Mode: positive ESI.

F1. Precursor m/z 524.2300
73.0287 : 8 <C3H5O2+>
85.0286 : 9 <C4H5O2+>
97.0286 : 7 <C5H5O2+>
107.0494 : 3
115.0391 : 4 <C5H7O3+>
153.0551 : 14 <C8H9O3+>
163.0757 : 18 <C10H11O2+>
167.0706 : 32 <C9H11O3+>
170.0581 : 3
185.0809 : 100 <C9H13O4+>
186.0843 : 9
195.1012 : 25 <C11H15O3+>
209.0804 : 4 <C11H13O4+>
213.1122 : 62 <C11H17O4+>
251.1254 : 9
281.1019 : 4
281.1337 : 3
283.1515 : 3
Annotation: Likely formula C22H34O13 ([M+NH4]+, ion C22H38NO13+). Estimated probability 0.97. Elutes at 105 s.

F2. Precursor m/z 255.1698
70.0655 : 9 <C4H8N+>
93.0699 : 1 <C7H9+>
95.0492 : 1 <C6H7O+>
99.0441 : 3 <C5H7O2+>
107.0856 : 1 <C8H11+>
109.0648 : 1 <C7H9O+>
111.0804 : 1 <C7H11O+>
112.0870 : 6
123.0804 : 1
191.1549 : 3 <C12H19N2+>
219.1040 : 1
219.1496 : 19 <C13H19N2O+>
220.1528 : 1
232.9281 : 1
237.1120 : 1
237.1602 : 22 <C13H21N2O2+>
238.1638 : 1
255.1702 : 100 <C13H23N2O3+ (precursor)>
Annotation: Ion formula C13H23N2O3+; adduct and structure open. Estimated probability 0.96. Elutes at 111 s.

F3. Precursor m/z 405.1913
107.0491 : 5 <C7H7O+>
131.0491 : 6 <C9H7O+>
133.0647 : 4
137.0598 : 3
147.0443 : 3
151.0754 : 5 <C9H11O2+>
161.0598 : 10 <C10H9O2+>
163.0754 : 19 <C10H11O2+>
167.0703 : 100 <C9H11O3+>
168.0737 : 4
177.0912 : 3
179.0702 : 4
181.0859 : 6 <C10H13O3+>
187.0754 : 3
193.0859 : 24 <C11H13O3+>
323.1277 : 2
355.1540 : 4
405.1897 : 6 <C22H29O7+ (precursor)>
Annotation: Ion formula C22H29O7+; adduct and structure open. Estimated probability 1.00. Elutes at 157 s.

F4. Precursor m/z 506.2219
57.0340 : 5 <C3H5O+>
69.0338 : 5 <C4H5O+>
73.0287 : 9 <C3H5O2+>
85.0285 : 16 <C4H5O2+>
97.0285 : 11 <C5H5O2+>
107.0491 : 4
115.0389 : 9 <C5H7O3+>
127.0390 : 7 <C6H7O3+>
133.0495 : 10 <C5H9O4+>
135.0804 : 5
145.0495 : 7 <C6H9O4+>
154.0624 : 14
163.0753 : 34 <C10H11O2+>
193.1586 : 3
195.1015 : 100 <C11H15O3+>
196.1050 : 5
211.1688 : 2
447.3482 : 3
Annotation: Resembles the [M+NH4]+ spectrum of Gaultherin (COC(=O)c1ccccc1OC1OC(COC2OCC(O)C(O)C2O)C(O)C(O)C1O, m/z 464.1763); the precursor differs by +C3H6. Likely C22H32O12, observed as [M+NH4]+. The link is tentative. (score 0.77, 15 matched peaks). Elutes at 160 s.

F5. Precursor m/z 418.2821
95.0856 : 12 <C7H11+>
99.0441 : 13 <C5H7O2+>
107.0856 : 10 <C8H11+>
109.1012 : 43 <C8H13+>
119.0855 : 29 <C9H11+>
133.1012 : 14
135.1168 : 66 <C10H15+>
137.0958 : 9 <C9H13O+>
167.0704 : 36 <C9H11O3+>
173.0596 : 11 <C11H9O2+>
175.1482 : 38 <C13H19+>
181.0494 : 10 <C9H9O4+>
193.1588 : 56 <C13H21O+>
205.0858 : 17 <C12H13O3+>
211.1693 : 100 <C13H23O2+>
217.0863 : 12 <C13H13O3+>
315.0857 : 22
330.1096 : 53
Annotation: Likely formula C21H36O7 ([M+NH4]+, ion C21H40NO7+). Estimated probability 0.96. Elutes at 163 s.

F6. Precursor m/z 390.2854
59.0495 : 15 <C3H7O+>
71.0494 : 15 <C4H7O+>
71.0859 : 17 <C5H11+>
81.0701 : 16 <C6H9+>
83.0493 : 24 <C5H7O+>
99.0441 : 19 <C5H7O2+>
101.0597 : 24 <C5H9O2+>
107.0855 : 25 <C8H11+>
109.0649 : 16 <C7H9O+>
123.0804 : 17
125.0962 : 47
127.1117 : 14 <C8H15O+>
137.0599 : 17 <C8H9O2+>
143.1067 : 34 <C8H15O2+>
149.0235 : 100 <C8H5O3+>
167.0705 : 32 <C9H11O3+>
181.0497 : 14 <C9H9O4+>
227.1273 : 23
Annotation: Ion formula C20H40NO6+; adduct and structure open. Estimated probability 0.93. Elutes at 200 s.

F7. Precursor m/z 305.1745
81.0700 : 50 <C6H9+>
83.0857 : 75 <C6H11+>
89.0597 : 100
93.0699 : 50 <C7H9+>
95.0491 : 40 <C6H7O+>
95.0856 : 52 <C7H11+>
99.0441 : 46 <C5H7O2+>
107.0857 : 45 <C8H11+>
109.0648 : 55 <C7H9O+>
119.0858 : 40 <C9H11+>
123.0805 : 59
125.0960 : 50
133.0860 : 47
149.0965 : 39 <C10H13O+>
151.0746 : 42 <C9H11O2+>
151.0961 : 67 <C6H15O4+>
163.1117 : 41 <C11H15O+>
289.1780 : 79
Annotation: Ion formula C18H25O4+; adduct and structure open. Another ion of the same compound would help confirm this. Estimated probability 0.94. Elutes at 218 s.

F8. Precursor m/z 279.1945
81.0700 : 62 <C6H9+>
93.0699 : 59 <C7H9+>
95.0856 : 59 <C7H11+>
101.0597 : 60
105.0699 : 48 <C8H9+>
107.0855 : 68 <C8H11+>
109.0648 : 32 <C7H9O+>
109.1011 : 35 <C8H13+>
119.0855 : 98 <C9H11+>
121.1011 : 29
125.0597 : 32
133.1012 : 40
135.1168 : 100 <C10H15+>
175.1119 : 36
225.1641 : 36 <C17H21+>
243.1742 : 36 <C17H23O+>
261.1845 : 75 <C17H25O2+>
279.1949 : 47 <C17H27O3+ (precursor)>
Annotation: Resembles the [M+H-2H2O]+ spectrum of FA 18:2;O3 (m/z 293.2111); the precursor differs by -CH2. Ion formula C17H27O3+. The formula is firmer than the structure. Elutes at 225 s.

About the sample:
Species: Homo sapiens
Instrument: Q Exactive
Sample metadata: method: C18 positive ESI, Q Exactive; extract: ethanol-water (9:1); clinical group: healthy; material: anal region
Data set: Amerindians UrbanizationGradient
